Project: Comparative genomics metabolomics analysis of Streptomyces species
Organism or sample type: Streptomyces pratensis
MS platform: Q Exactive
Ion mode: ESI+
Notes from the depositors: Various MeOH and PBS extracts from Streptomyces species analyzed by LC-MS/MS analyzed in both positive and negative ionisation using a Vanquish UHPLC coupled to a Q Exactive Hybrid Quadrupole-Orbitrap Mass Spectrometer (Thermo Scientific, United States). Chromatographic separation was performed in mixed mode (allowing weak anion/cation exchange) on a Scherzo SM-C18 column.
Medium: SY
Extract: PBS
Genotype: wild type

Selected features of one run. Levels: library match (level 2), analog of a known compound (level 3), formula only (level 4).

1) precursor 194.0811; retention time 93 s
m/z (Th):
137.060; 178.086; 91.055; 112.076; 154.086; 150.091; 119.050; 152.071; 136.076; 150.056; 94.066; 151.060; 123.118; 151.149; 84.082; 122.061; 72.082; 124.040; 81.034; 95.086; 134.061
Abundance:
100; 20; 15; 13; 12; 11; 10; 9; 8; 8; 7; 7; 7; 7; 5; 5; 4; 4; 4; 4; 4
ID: The ion is C10H12NO3+.
Peak assignments: m/z 152.071 C8H10NO2+; m/z 150.091 C9H12NO+; m/z 150.056 C8H8NO2+; m/z 137.060 C8H9O2+; m/z 136.076 C8H10NO+; m/z 134.061 C8H8NO+; m/z 124.040 C6H6NO2+; m/z 122.061 C7H8NO+; m/z 119.050 C8H7O+; m/z 112.076 C6H10NO+; m/z 95.086 C7H11+; m/z 94.066 C6H8N+; m/z 91.055 C7H7+; m/z 81.034 C5H5O+

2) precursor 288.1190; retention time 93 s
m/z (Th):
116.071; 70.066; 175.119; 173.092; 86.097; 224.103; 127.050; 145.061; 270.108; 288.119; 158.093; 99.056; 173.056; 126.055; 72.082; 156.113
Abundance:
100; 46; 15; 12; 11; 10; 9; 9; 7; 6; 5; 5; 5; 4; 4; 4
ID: Ion C11H18N3O6+, likely [M+H]+ of C11H17N3O6; structure open.
Peak assignments: m/z 288.119 precursor; m/z 270.108 C11H16N3O5+; m/z 224.103 C10H14N3O3+; m/z 173.092 C7H13N2O3+; m/z 173.056 C6H9N2O4+; m/z 158.093 C6H12N3O2+; m/z 156.113 C7H14N3O+; m/z 145.061 C5H9N2O3+; m/z 127.050 C5H7N2O2+; m/z 126.055 C6H8NO2+; m/z 116.071 C5H10NO2+; m/z 99.056 C4H7N2O+; m/z 86.097 C5H12N+; m/z 72.082 C4H10N+; m/z 70.066 C4H8N+
Possible structures for C11H17N3O6 [M+H]+ (probability): Asp-Gly-Pro, NC(CC(=O)O)C(=O)NCC(=O)N1CCCC1C(=O)O, p=27%; NC(CC(=O)NCC(=O)N1CCCC1C(=O)O)C(=O)O (in silico), p=9%; something else, p=64%

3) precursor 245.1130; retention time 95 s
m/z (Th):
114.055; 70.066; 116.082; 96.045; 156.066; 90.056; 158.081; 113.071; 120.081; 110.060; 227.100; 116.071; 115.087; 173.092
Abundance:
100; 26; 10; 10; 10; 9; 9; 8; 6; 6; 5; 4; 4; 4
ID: The ion is C10H17N2O5+. Class: Carboxylic acids and derivatives.
Peak assignments: m/z 173.092 C7H13N2O3+; m/z 158.081 C7H12NO3+; m/z 156.066 C7H10NO3+; m/z 120.081 C8H10N+; m/z 116.071 C5H10NO2+; m/z 115.087 C5H11N2O+; m/z 114.055 C5H8NO2+; m/z 113.071 C5H9N2O+; m/z 110.060 C6H8NO+; m/z 96.045 C5H6NO+; m/z 90.056 C3H8NO2+; m/z 70.066 C4H8N+

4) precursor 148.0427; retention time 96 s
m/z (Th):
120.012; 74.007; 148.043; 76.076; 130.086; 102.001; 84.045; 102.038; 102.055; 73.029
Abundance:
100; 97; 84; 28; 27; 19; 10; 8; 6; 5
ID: The ion is C5H10NO2S+. Class: Carboxylic acids and derivatives.
Peak assignments: m/z 148.043 precursor; m/z 120.012 C3H6NO2S+; m/z 102.055 C4H8NO2+; m/z 102.038 C4H8NS+; m/z 102.001 C3H4NOS+; m/z 84.045 C4H6NO+; m/z 76.076 C3H10NO+; m/z 74.007 C2H4NS+; m/z 73.029 C3H5O2+

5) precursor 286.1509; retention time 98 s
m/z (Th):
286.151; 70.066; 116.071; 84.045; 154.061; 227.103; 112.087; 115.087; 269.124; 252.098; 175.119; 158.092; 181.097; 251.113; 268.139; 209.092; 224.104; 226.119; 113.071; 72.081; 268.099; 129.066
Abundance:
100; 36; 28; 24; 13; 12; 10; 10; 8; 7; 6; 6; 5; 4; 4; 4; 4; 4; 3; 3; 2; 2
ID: Ion C11H20N5O4+, likely [M+H]+ of C11H19N5O4; structure open. Class: Carboxylic acids and derivatives.
Peak assignments: m/z 286.151 precursor; m/z 269.124 C11H17N4O4+; m/z 227.103 C10H15N2O4+; m/z 226.119 C10H16N3O3+; m/z 224.104 C10H14N3O3+; m/z 209.092 C10H13N2O3+; m/z 181.097 C9H13N2O2+; m/z 175.119 C6H15N4O2+; m/z 158.092 C6H12N3O2+; m/z 154.061 C6H8N3O2+; m/z 129.066 C5H9N2O2+; m/z 116.071 C5H10NO2+; m/z 115.087 C5H11N2O+; m/z 113.071 C5H9N2O+; m/z 112.087 C5H10N3+; m/z 84.045 C4H6NO+; m/z 72.081 C4H10N+; m/z 70.066 C4H8N+
Possible structures for C11H19N5O4 [M+H]+ (probability): NC(N)=NCCCC(NC(=O)C1CCC(=O)N1)C(=O)O, p=17%; something else, p=83%

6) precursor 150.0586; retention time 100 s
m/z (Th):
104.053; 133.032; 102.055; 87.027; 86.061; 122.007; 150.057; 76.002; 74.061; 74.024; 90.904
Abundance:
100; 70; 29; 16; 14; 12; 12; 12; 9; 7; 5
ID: C5H11NO2S, [M+H]+: Methionine or an isomer (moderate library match). CSCCC(N)C(=O)O. Compound class: Carboxylic acids and derivatives.
Peak assignments: m/z 150.057 precursor; m/z 133.032 C5H9O2S+; m/z 104.053 C4H10NS+; m/z 102.055 C4H8NO2+; m/z 87.027 C4H7S+; m/z 74.061 C3H8NO+; m/z 74.024 C2H4NO2+

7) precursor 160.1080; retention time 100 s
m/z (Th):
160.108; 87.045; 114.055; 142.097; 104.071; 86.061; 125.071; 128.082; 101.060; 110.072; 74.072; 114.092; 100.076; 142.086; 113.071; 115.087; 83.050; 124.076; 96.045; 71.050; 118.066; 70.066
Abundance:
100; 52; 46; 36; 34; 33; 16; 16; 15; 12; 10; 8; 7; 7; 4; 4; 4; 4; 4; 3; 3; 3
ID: Ion C6H14N3O2+, likely [M+H]+ of C6H13N3O2; structure open. Class: Carboxylic acids and derivatives.
Peak assignments: m/z 160.108 precursor; m/z 142.097 C6H12N3O+; m/z 128.082 C5H10N3O+; m/z 125.071 C6H9N2O+; m/z 115.087 C5H11N2O+; m/z 114.055 C5H8NO2+; m/z 113.071 C5H9N2O+; m/z 110.072 C5H8N3+; m/z 104.071 C4H10NO2+; m/z 101.060 C5H9O2+; m/z 100.076 C5H10NO+; m/z 96.045 C5H6NO+; m/z 87.045 C4H7O2+; m/z 86.061 C4H8NO+; m/z 83.050 C5H7O+; m/z 71.050 C4H7O+; m/z 70.066 C4H8N+
Possible structures for C6H13N3O2 [M+H]+ (probability): 4-[(N'-methylcarbamimidoyl)amino]butanoic acid, CN=C(N)NCCCC(=O)O, p=48%; something else, p=52%

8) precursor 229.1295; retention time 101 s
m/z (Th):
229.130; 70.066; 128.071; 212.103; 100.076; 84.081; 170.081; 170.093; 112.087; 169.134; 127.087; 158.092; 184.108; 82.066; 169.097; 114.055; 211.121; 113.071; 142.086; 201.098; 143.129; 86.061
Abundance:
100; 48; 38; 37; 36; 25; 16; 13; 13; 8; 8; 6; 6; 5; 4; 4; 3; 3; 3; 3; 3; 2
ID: Ion C9H17N4O3+, likely [M+H]+ of C9H16N4O3; structure open. Class: Carboxylic acids and derivatives.
Peak assignments: m/z 229.130 precursor; m/z 212.103 C9H14N3O3+; m/z 201.098 C7H13N4O3+; m/z 184.108 C8H14N3O2+; m/z 170.093 C7H12N3O2+; m/z 170.081 C8H12NO3+; m/z 169.097 C8H13N2O2+; m/z 158.092 C6H12N3O2+; m/z 143.129 C6H15N4+; m/z 142.086 C7H12NO2+; m/z 128.071 C6H10NO2+; m/z 127.087 C6H11N2O+; m/z 114.055 C5H8NO2+; m/z 113.071 C5H9N2O+; m/z 112.087 C5H10N3+; m/z 100.076 C5H10NO+; m/z 86.061 C4H8NO+; m/z 84.081 C5H10N+; m/z 82.066 C5H8N+; m/z 70.066 C4H8N+

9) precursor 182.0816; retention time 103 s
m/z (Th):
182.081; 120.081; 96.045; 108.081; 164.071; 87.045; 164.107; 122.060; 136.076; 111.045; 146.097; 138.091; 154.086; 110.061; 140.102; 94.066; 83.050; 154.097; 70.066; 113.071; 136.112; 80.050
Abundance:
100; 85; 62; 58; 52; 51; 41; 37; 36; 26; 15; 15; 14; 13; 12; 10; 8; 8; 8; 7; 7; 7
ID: Ion C9H12NO3+, likely [M+H]+ of C9H11NO3; structure open.
Peak assignments: m/z 182.081 precursor; m/z 164.071 C9H10NO2+; m/z 154.086 C8H12NO2+; m/z 138.091 C8H12NO+; m/z 136.076 C8H10NO+; m/z 122.060 C7H8NO+; m/z 120.081 C8H10N+; m/z 111.045 C6H7O2+; m/z 110.061 C6H8NO+; m/z 108.081 C7H10N+; m/z 96.045 C5H6NO+; m/z 94.066 C6H8N+; m/z 87.045 C4H7O2+; m/z 83.050 C5H7O+; m/z 80.050 C5H6N+; m/z 70.066 C4H8N+

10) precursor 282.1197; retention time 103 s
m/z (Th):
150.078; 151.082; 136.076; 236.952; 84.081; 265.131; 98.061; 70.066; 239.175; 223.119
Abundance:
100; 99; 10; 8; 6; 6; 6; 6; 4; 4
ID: The ion is C11H16N5O4+. Class: Purine nucleosides.
Peak assignments: m/z 223.119 C10H15N4O2+; m/z 150.078 C6H8N5+; m/z 136.076 C8H10NO+; m/z 98.061 C5H8NO+; m/z 84.081 C5H10N+; m/z 70.066 C4H8N+

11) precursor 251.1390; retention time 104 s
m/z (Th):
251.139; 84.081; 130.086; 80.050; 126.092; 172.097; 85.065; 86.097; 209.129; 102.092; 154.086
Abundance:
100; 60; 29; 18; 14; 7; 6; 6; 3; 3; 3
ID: Ion C13H19N2O3+, likely [M]+ of C13H19N2O3; structure open. Class: Carboxylic acids and derivatives.
Peak assignments: m/z 251.139 precursor; m/z 209.129 C11H17N2O2+; m/z 172.097 C8H14NO3+; m/z 154.086 C8H12NO2+; m/z 130.086 C6H12NO2+; m/z 126.092 C7H12NO+; m/z 102.092 C5H12NO+; m/z 86.097 C5H12N+; m/z 85.065 C5H9O+; m/z 84.081 C5H10N+; m/z 80.050 C5H6N+
Possible structures for C13H19N2O3 [M]+ (probability): CC(=O)NC(CCCC[n+]1ccccc1)C(=O)O (in silico), p=24%; something else, p=76%

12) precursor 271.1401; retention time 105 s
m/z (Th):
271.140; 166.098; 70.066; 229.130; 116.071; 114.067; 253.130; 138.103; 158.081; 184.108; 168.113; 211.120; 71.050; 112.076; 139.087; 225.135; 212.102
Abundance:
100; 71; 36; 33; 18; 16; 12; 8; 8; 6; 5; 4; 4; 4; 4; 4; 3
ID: Ion C11H19N4O4+, likely [M+H]+ of C11H18N4O4; structure open. Class: Carboxylic acids and derivatives.
Peak assignments: m/z 271.140 precursor; m/z 253.130 C11H17N4O3+; m/z 229.130 C9H17N4O3+; m/z 225.135 C10H17N4O2+; m/z 211.120 C9H15N4O2+; m/z 184.108 C8H14N3O2+; m/z 168.113 C8H14N3O+; m/z 166.098 C8H12N3O+; m/z 158.081 C7H12NO3+; m/z 139.087 C7H11N2O+; m/z 138.103 C7H12N3+; m/z 116.071 C5H10NO2+; m/z 114.067 C4H8N3O+; m/z 112.076 C6H10NO+; m/z 71.050 C4H7O+; m/z 70.066 C4H8N+
Possible structures for C11H18N4O4 [M+H]+ (probability): CC(=O)NC(CCCN=C1NC(=O)C(C)N1)C(=O)O (in silico), p=20%; something else, p=80%

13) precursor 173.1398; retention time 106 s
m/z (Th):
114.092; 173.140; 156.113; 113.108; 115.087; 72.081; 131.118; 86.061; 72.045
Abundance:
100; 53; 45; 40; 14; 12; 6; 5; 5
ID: Level 3: C7H16N4O | [M+H]+ | Acetylagmatine or isomer | C(N)(N)=NCCCCNC(C)=O.
Peak assignments: m/z 173.140 precursor; m/z 156.113 C7H14N3O+; m/z 131.118 C6H15N2O+; m/z 115.087 C5H11N2O+; m/z 114.092 C6H12NO+; m/z 113.108 C6H13N2+

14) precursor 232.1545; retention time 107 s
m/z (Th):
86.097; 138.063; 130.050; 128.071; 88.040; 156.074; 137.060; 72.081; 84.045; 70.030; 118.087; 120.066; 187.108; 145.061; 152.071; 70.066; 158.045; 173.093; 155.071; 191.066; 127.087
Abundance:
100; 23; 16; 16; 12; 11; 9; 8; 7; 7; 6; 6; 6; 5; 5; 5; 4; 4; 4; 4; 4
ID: The ion is C11H22NO4+. Class: Carboxylic acids and derivatives.
Peak assignments: m/z 155.071 C8H11O3+; m/z 152.071 C8H10NO2+; m/z 137.060 C8H9O2+; m/z 130.050 C5H8NO3+; m/z 128.071 C6H10NO2+; m/z 120.066 C4H10NO3+; m/z 118.087 C5H12NO2+; m/z 88.040 C3H6NO2+; m/z 86.097 C5H12N+; m/z 84.045 C4H6NO+; m/z 72.081 C4H10N+; m/z 70.066 C4H8N+; m/z 70.030 C3H4NO+

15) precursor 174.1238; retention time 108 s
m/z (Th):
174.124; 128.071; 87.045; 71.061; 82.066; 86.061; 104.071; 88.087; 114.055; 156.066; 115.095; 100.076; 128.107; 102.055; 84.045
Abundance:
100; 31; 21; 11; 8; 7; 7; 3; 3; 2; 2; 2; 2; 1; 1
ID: The ion is C7H16N3O2+. Class: Carboxylic acids and derivatives.
Peak assignments: m/z 174.124 precursor; m/z 128.071 C6H10NO2+; m/z 114.055 C5H8NO2+; m/z 104.071 C4H10NO2+; m/z 102.055 C4H8NO2+; m/z 100.076 C5H10NO+; m/z 88.087 C3H10N3+; m/z 87.045 C4H7O2+; m/z 86.061 C4H8NO+; m/z 84.045 C4H6NO+; m/z 82.066 C5H8N+; m/z 71.061 C3H7N2+

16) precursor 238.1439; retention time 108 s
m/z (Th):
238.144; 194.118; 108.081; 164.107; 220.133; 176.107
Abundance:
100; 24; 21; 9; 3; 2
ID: The ion is C13H20NO3+.
Peak assignments: m/z 238.144 precursor; m/z 220.133 C13H18NO2+; m/z 194.118 C11H16NO2+; m/z 176.107 C11H14NO+; m/z 164.107 C10H14NO+; m/z 108.081 C7H10N+
Possible structures for C13H19NO3 [M+H]+ (probability): CC1OCC2C(CC3C(=O)CC2N3C)C1C=O, p=10%; something else, p=90%

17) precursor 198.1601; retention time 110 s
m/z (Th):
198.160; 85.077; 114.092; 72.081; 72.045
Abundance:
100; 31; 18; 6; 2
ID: The ion is C10H20N3O+.
Peak assignments: m/z 198.160 precursor; m/z 114.092 C6H12NO+; m/z 85.077 C4H9N2+; m/z 72.081 C4H10N+; m/z 72.045 C3H6NO+

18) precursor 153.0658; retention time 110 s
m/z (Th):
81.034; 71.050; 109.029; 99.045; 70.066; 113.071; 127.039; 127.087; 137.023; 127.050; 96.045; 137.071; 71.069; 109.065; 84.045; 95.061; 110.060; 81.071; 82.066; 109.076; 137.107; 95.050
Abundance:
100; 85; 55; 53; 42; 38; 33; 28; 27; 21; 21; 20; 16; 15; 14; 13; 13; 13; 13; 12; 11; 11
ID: The ion is C7H9N2O2+.
Peak assignments: m/z 127.050 C5H7N2O2+; m/z 110.060 C6H8NO+; m/z 109.076 C6H9N2+; m/z 109.029 C6H5O2+; m/z 99.045 C5H7O2+; m/z 96.045 C5H6NO+; m/z 95.061 C5H7N2+; m/z 95.050 C6H7O+; m/z 84.045 C4H6NO+; m/z 82.066 C5H8N+; m/z 81.071 C6H9+; m/z 81.034 C5H5O+; m/z 71.050 C4H7O+; m/z 70.066 C4H8N+

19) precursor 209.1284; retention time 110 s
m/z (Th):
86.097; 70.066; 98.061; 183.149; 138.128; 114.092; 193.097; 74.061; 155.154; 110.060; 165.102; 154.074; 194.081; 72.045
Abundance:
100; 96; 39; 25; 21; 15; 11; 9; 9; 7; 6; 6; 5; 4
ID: The ion is C11H17N2O2+. Class: Carboxylic acids and derivatives.
Peak assignments: m/z 193.097 C10H13N2O2+; m/z 165.102 C9H13N2O+; m/z 138.128 C9H16N+; m/z 114.092 C6H12NO+; m/z 110.060 C6H8NO+; m/z 98.061 C5H8NO+; m/z 86.097 C5H12N+; m/z 74.061 C3H8NO+; m/z 72.045 C3H6NO+; m/z 70.066 C4H8N+

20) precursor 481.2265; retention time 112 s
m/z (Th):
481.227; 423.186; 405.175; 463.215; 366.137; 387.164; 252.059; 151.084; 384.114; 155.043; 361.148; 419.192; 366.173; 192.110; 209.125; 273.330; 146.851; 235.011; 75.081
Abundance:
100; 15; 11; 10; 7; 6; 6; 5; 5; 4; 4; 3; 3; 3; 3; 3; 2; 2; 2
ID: No confident match or formula.
